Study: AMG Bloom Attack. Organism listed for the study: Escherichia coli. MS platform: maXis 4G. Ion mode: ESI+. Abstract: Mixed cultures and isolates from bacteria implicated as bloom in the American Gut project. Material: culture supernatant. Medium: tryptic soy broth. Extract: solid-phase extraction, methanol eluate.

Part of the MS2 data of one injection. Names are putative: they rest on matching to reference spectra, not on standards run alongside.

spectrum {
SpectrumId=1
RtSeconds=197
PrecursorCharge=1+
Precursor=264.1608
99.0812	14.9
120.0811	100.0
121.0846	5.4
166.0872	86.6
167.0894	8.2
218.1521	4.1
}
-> Putatively Phe-C6:0 (C15H21NO3, [M+H]+): c1ccc(CC(NC(=O)CCCCC)C(=O)O)cc1

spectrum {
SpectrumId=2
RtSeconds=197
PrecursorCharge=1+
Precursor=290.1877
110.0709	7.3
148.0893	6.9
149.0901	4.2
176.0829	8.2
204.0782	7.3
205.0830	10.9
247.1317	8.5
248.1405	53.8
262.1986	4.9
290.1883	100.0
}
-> Composition C16H24N3O2+; not identified further.

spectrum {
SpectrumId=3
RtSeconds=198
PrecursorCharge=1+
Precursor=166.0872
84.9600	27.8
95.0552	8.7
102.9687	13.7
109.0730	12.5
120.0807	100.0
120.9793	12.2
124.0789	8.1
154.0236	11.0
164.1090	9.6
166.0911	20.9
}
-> C9H12NO2+; most likely C9H11NO2 as [M+H]+. No structure assigned.
Structure candidates for C9H8O2 [M+NH4]+, most likely first: Cinnamic acid, O=C(O)C=Cc1ccccc1, p=0.16; none of these, p=0.84

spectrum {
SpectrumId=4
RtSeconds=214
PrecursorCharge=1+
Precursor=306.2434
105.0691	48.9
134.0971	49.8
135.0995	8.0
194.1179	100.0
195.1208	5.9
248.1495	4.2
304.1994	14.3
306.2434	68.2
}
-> Composition C19H32NO2+; not identified further.

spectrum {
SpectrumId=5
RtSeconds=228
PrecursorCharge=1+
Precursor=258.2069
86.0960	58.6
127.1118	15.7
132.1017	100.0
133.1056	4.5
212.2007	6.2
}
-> C14H28NO3+; most likely C14H27NO3 as [M+H]+. No structure assigned. Likely class: Carboxylic acids and derivatives.
Structure candidates for C14H27NO3 [M+H]+, most likely first: Leu-C8:0, CCCCCCCC(=O)NC(CC(C)C)C(=O)O, p=0.14; 3-methyl-2-(octanoylamino)pentanoic acid, CCCCCCCC(=O)NC(C(=O)O)C(C)CC (in silico), p=0.06; none of these, p=0.80
